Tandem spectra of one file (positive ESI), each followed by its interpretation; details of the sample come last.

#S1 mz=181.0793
[59.991,5] "CH2NS+"; [103.055,4]; [105.070,27] "C8H9+ (loss of CH4N2S)"; [107.073,15] "C7H9N+•"; [122.097,70] "C8H12N+ (loss of CHNS)"; [123.081,4]; [127.013,3]; [130.065,6] "C9H8N+ (loss of H5NS)"; [131.073,7]; [137.042,4] "C8H9S+ (loss of CH4N2)"; [164.053,100] "C9H10NS+ (loss of NH3)"; [181.080,91] "C9H13N2S+ precursor"
Interpretation: Composition C9H13N2S+; not identified further. Class: Benzene and substituted derivatives. Estimated probability 0.95. Observed at 141 s.

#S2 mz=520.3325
[70.066,18]; [72.081,5]; [84.081,7]; [86.097,9]; [87.045,8] "C4H7O2+"; [89.060,100] "C4H9O2+"; [110.072,5]; [120.081,4]; [129.102,5]; [131.070,4]; [133.086,66] "C6H13O3+"; [177.112,26] "C8H17O4+"; [221.139,5] "C10H21O5+"; [503.306,22] "C22H47O12+ (loss of NH3)"
Interpretation: Composition C22H50NO12+; not identified further. Class: Organooxygen compounds. Estimated probability 0.98. Observed at 137 s.

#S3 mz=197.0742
[93.070,4]; [105.070,3]; [120.081,58] "C8H10N+ (loss of CH3NOS)"; [137.042,8] "C8H9S+ (loss of CH4N2O)"; [145.076,3]; [146.084,4]; [147.092,6] "C9H11N2+ (loss of H2OS)"; [152.053,5] "C8H10NS+ (loss of CH3NO)"; [164.040,32] "C8H8N2S+•"; [179.064,100] "C9H11N2S+ (loss of H2O)"; [197.075,64] "C9H13N2OS+ precursor"
Interpretation: Best formula C9H12N2OS as [M+H]+; not identified further. Observed at 136 s.

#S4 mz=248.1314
[55.055,6] "C4H7+"; [57.034,10] "C3H5O+"; [57.071,3]; [58.996,4]; [61.011,3]; [67.055,19] "C5H7+"; [69.071,3]; [71.086,6] "C5H11+"; [76.022,9] "C2H6NS+"; [81.070,4] "C6H9+"; [83.086,5] "C6H11+"; [86.991,3]; [89.006,13] "C3H5OS+"; [97.102,5] "C7H13+"; [105.001,5] "C3H5O2S+"; [109.102,14] "C8H13+"; [122.027,67] "C3H8NO2S+"; [127.112,39] "C8H15O+"; [159.084,100] "C8H15OS+ (loss of C3H7NO2)"; [230.121,3]; [248.131,13] "C11H22NO3S+ precursor"
Interpretation: C11H22NO3S+; most likely C11H21NO3S as [M+H]+. No structure assigned. Estimated probability 0.99. Observed at 143 s.
Candidates for C11H21NO3S [M+H]+, with the chance of each: CCCCCC(=O)CCSCC(N)C(=O)O (in silico) (16%); something else (84%)

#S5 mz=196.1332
[60.045,7] "C2H6NO+"; [67.055,4]; [109.065,52] "C7H9O+ (loss of C4H9NO)"; [109.102,18] "C8H13+ (loss of C3H5NO2)"; [119.086,4]; [136.112,12] "C9H14N+ (loss of C2H4O2)"; [137.096,55] "C9H13O+ (loss of C2H5NO)"; [154.123,100] "C9H16NO+ (loss of C2H2O)"; [196.134,11] "C11H18NO2+ precursor"
Interpretation: Composition C11H18NO2+; not identified further. Estimated probability 1.00. Observed at 142 s.

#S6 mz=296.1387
[70.066,3]; [86.097,3]; [89.060,3]; [91.055,14] "C7H7+"; [118.065,96] "C8H8N+"; [120.045,24] "C7H6NO+"; [125.016,13]; [145.076,56] "C9H9N2+"; [161.071,11] "C9H9N2O+"; [162.079,8]; [177.102,100] "C10H13N2O+"; [179.063,3]; [190.061,42] "C9H8N3O2+"; [205.085,24] "C10H11N3O2+•"; [264.113,9] "C16H14N3O+ (loss of CH4O)"; [296.140,80] "C17H18N3O2+ precursor"
Interpretation: Best ion formula, uncertain: C17H18N3O2+. Another ion of the same compound would help confirm this. Estimated probability 0.66. Observed at 139 s.

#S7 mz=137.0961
[81.071,4] "C6H9+ (loss of C3H4O)"; [91.055,7] "C7H7+ (loss of C2H6O)"; [109.065,100] "C7H9O+ (loss of C2H4)"; [137.096,22] "C9H13O+ precursor"
Interpretation: Composition C9H13O+; not identified further. Estimated probability 1.00. Observed at 143 s.

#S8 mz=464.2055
[55.055,8]; [56.050,9]; [58.996,12]; [67.055,6]; [69.071,9]; [70.066,46]; [71.086,6]; [72.081,23]; [76.022,89] "C2H6NS+"; [79.055,13]; [83.050,24] "C5H7O+"; [84.045,34] "C4H6NO+"; [84.081,17] "C5H10N+"; [85.040,8]; [86.097,32] "C5H12N+"; [93.070,14]; [95.086,8]; [97.065,8]; [110.072,6]; [116.017,20] "C4H6NOS+"; [120.081,15]; [129.103,11]; [130.050,23] "C5H8NO3+"; [139.112,84] "C9H15O+"; [144.012,12]; [162.022,45] "C5H8NO3S+"; [177.033,19]; [179.049,100]; [196.115,7] "C11H18NS+"; [214.127,6]; [231.043,7]; [233.060,23]; [308.091,92] "C10H18N3O6S+"; [317.154,20]; [323.150,7]; [327.720,6]
Interpretation: Formula C19H33N3O8S, ion [M+H]+. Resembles 4-hydroxynonenal glutathione (CCCCCC(O)C(CC=O)SCC(NC(=O)CCC(N)C(=O)O)C(=O)NCC(=O)O) but not peak for peak; possibly an isomer. Observed at 140 s.

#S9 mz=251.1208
[71.050,87] "C4H7O+"; [88.022,74] "C3H6NS+"; [132.081,9] "C9H10N+"; [195.095,5] "C10H15N2S+ (loss of C3H4O)"; [219.095,46] "C12H15N2S+ (loss of CH4O)"; [251.121,100] "C13H19N2OS+ precursor"
Interpretation: Formula only (level 4): C13H18N2OS, [M+H]+. Observed at 142 s.

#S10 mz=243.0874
[145.076,3] "C9H9N2+ (loss of C3H2N2O2)"; [157.064,1]; [170.071,4] "C10H8N3+ (loss of C2H3NO2)"; [172.087,35] "C10H10N3+ (loss of C2HNO2)"; [174.103,1]; [190.097,1]; [198.066,13] "C11H8N3O+ (loss of CH3NO)"; [200.082,4] "C11H10N3O+ (loss of HNCO)"; [216.077,26] "C11H10N3O2+ (loss of HCN)"; [218.093,1]; [243.088,100] "C12H11N4O2+ precursor"
Interpretation: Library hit: lumichrome; C12H10N4O2; [M+H]+; Cc1cc2nc3nc(O)nc(O)c3nc2cc1C. Compound class: Organoheterocyclic compounds > Pteridines and derivatives. Observed at 145 s.

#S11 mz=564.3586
[70.066,23]; [72.081,6]; [84.045,4]; [84.081,10]; [86.097,9]; [87.045,13] "C4H7O2+"; [89.060,100] "C4H9O2+"; [110.072,4]; [129.102,6]; [131.070,4]; [133.086,65] "C6H13O3+"; [175.097,3]; [177.112,25] "C8H17O4+"; [221.138,6] "C10H21O5+"; [283.175,3]; [547.333,15] "C24H51O13+ (loss of NH3)"
Interpretation: Composition C24H54NO13+; not identified further. Class: Organooxygen compounds. Estimated probability 1.00. Observed at 138 s.

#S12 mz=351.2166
[55.055,84] "C4H7+"; [59.050,13]; [67.055,41] "C5H7+"; [69.071,37] "C5H9+"; [79.055,21] "C6H7+"; [81.070,22] "C6H9+"; [83.050,55] "C5H7O+"; [91.055,37] "C7H7+"; [93.070,32] "C7H9+"; [95.049,12]; [95.086,15] "C7H11+"; [101.060,100] "C5H9O2+"; [105.070,24] "C8H9+"; [107.050,10]; [107.086,19] "C8H11+"; [109.102,10]; [111.044,82] "C6H7O2+"; [117.070,23] "C9H9+"; [119.086,20] "C9H11+"; [121.065,17] "C8H9O+"; [129.055,48] "C6H9O3+"; [129.070,26] "C10H9+"; [131.086,20] "C10H11+"; [143.086,19] "C11H11+"; [145.101,14]; [147.065,20] "C6H11O4+"; [157.101,20] "C12H13+"; [163.075,11] "C10H11O2+"; [171.117,31] "C13H15+"; [181.086,32] "C10H13O3+"; [185.096,10] "C13H13O+"; [187.148,19] "C14H19+"; [297.184,14]; [315.195,43] "C20H27O3+ (loss of 2 H2O)"; [333.205,32]; [351.217,42] "C20H31O5+ precursor"
Interpretation: [M+H]+ of C20H30O5; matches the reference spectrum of C(C=C1CC2C(CC(O)C2C=CC(O)CC=CCC)O1)CCC(=O)O. Observed at 148 s.

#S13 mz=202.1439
[57.071,80] "C4H9+"; [72.081,100] "C4H10N+"; [85.065,4] "C5H9O+"; [118.087,75] "C5H12NO2+ (loss of C5H8O)"; [202.144,4] "C10H20NO3+ precursor"
Interpretation: C10H20NO3+; most likely C10H19NO3 as [M+H]+. No structure assigned. Class: Carboxylic acids and derivatives. Estimated probability 0.99. Observed at 146 s.
Candidates for C10H19NO3 [M+H]+, with the chance of each: 3-methyl-2-(2-methylbutanoylamino)butanoic acid, CCC(C)C(=O)NC(C(=O)O)C(C)C (in silico) (7%); CC(C)CC(=O)NC(C(=O)O)C(C)C (4%); something else (89%)

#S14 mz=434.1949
[55.055,4]; [57.034,5] "C3H5O+"; [58.996,9] "C2H3S+"; [61.011,4]; [67.055,14] "C5H7+"; [71.086,12] "C5H11+"; [76.022,63] "C2H6NS+"; [83.061,3]; [84.045,21] "C4H6NO+"; [89.006,10] "C3H5OS+"; [97.102,5] "C7H13+"; [99.081,13] "C6H11O+"; [107.086,3]; [109.102,14] "C8H13+"; [116.017,13] "C4H6NOS+"; [127.112,28] "C8H15O+"; [129.066,7] "C5H9N2O2+"; [130.050,8] "C5H8NO3+"; [142.032,5] "C6H8NOS+"; [144.012,8] "C5H6NO2S+"; [159.084,100] "C8H15OS+"; [162.022,27] "C5H8NO3S+"; [179.049,39] "C5H11N2O3S+"; [184.116,6] "C10H18NS+"; [202.126,22] "C10H20NOS+"; [233.059,7]; [287.142,94] "C13H23N2O3S+"; [288.126,5] "C13H22NO4S+"; [305.153,19] "C13H25N2O4S+"; [359.163,22] "C16H27N2O5S+ (loss of C2H5NO2)"; [434.195,9] "C18H32N3O7S+ precursor"
Interpretation: C18H32N3O7S+; most likely C18H31N3O7S as [M+H]+. No structure assigned. Class: Carboxylic acids and derivatives. Estimated probability 0.97. Observed at 144 s.
Candidates for C18H31N3O7S [M+H]+, with the chance of each: CCCCCC(=O)CCSCC(NC(=O)CCC(N)C(=O)O)C(=O)NCC(=O)O (in silico) (21%); something else (79%)

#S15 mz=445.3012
[55.055,3]; [56.050,5] "C3H6N+"; [72.081,53] "C4H10N+"; [74.061,51] "C3H8NO+"; [86.097,100] "C5H12N+"; [132.102,13] "C6H14NO2+"; [185.165,37] "C10H21N2O+"; [187.144,8] "C9H19N2O2+"; [201.124,4]; [213.160,28] "C11H21N2O2+"; [215.139,7] "C10H19N2O3+"; [233.150,79] "C10H21N2O4+"; [314.207,17] "C15H28N3O4+"; [427.291,12] "C21H39N4O5+ (loss of H2O)"
Interpretation: C21H41N4O6+; most likely C21H40N4O6 as [M+H]+. No structure assigned. Estimated probability 0.99. Observed at 140 s.

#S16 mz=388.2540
[70.066,6]; [86.097,4]; [87.045,4] "C4H7O2+"; [89.060,100] "C4H9O2+"; [133.086,57] "C6H13O3+"; [177.112,23] "C8H17O4+"; [221.139,4]; [283.176,4] "C12H27O7+"; [327.202,3]; [371.227,49] "C16H35O9+ (loss of NH3)"
Interpretation: Best structure, with high confidence: Octaethylene glycol, OCCOCCOCCOCCOCCOCCOCCOCCO (C16H34O9, [M+NH4]+). Class: Organooxygen compounds. Estimated probability 0.91. Observed at 133 s.
Candidates for C16H34O9 [M+NH4]+, with the chance of each: Octaethylene glycol, OCCOCCOCCOCCOCCOCCOCCOCCO (91%); something else (9%)

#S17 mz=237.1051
[57.034,1] "C3H5O+"; [74.061,8] "C3H8NO+"; [81.071,1]; [88.022,16] "C3H6NS+"; [93.071,1]; [103.055,2] "C8H7+"; [105.070,3] "C8H9+"; [107.073,1]; [111.081,1] "C7H11O+"; [113.964,1]; [115.965,3]; [118.065,2] "C8H8N+"; [120.081,3] "C8H10N+"; [122.097,7] "C8H12N+"; [130.065,7] "C9H8N+"; [131.073,2] "C9H9N+•"; [132.069,2]; [132.081,2] "C9H10N+"; [133.975,1]; [147.092,21] "C9H11N2+ (loss of C3H6OS)"; [148.076,1] "C9H10NO+ (loss of C3H7NS)"; [153.091,3]; [164.053,21] "C9H10NS+ (loss of C3H7NO)"; [172.943,1]; [177.092,2]; [181.079,11] "C9H13N2S+ (loss of C3H4O)"; [195.102,1]; [219.095,8] "C12H15N2S+ (loss of H2O)"; [222.125,1]; [237.106,100] "C12H17N2OS+ precursor"
Interpretation: Composition C12H17N2OS+; not identified further. Another ion of the same compound would help confirm this. Estimated probability 0.96. Observed at 141 s.

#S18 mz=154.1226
[55.055,3]; [67.055,28] "C5H7+ (loss of C4H9NO)"; [69.071,16] "C5H9+ (loss of C4H7NO)"; [81.070,12] "C6H9+ (loss of C3H7NO)"; [91.055,7] "C7H7+ (loss of C2H9NO)"; [93.070,6] "C7H9+ (loss of C2H7NO)"; [95.050,10] "C6H7O+ (loss of C3H9N)"; [95.086,13] "C7H11+ (loss of C2H5NO)"; [107.086,6] "C8H11+ (loss of CH5NO)"; [108.081,6] "C7H10N+ (loss of C2H6O)"; [109.065,92] "C7H9O+ (loss of C2H7N)"; [109.102,85] "C8H13+ (loss of CH3NO)"; [119.086,17] "C9H11+ (loss of H2O + NH3)"; [136.112,38] "C9H14N+ (loss of H2O)"; [137.096,85] "C9H13O+ (loss of NH3)"; [154.123,100] "C9H16NO+ precursor"
Interpretation: Composition C9H16NO+; not identified further. Estimated probability 0.99. Observed at 143 s.

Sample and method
Organism or sample type: Mus musculus
MS platform: Q Exactive Plus
Extract: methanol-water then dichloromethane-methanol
Latitude and longitude as deposited: 35.19 N, 97.44 W
Treatment: uninfected control
Health: healthy
Material: lung tissue
Method: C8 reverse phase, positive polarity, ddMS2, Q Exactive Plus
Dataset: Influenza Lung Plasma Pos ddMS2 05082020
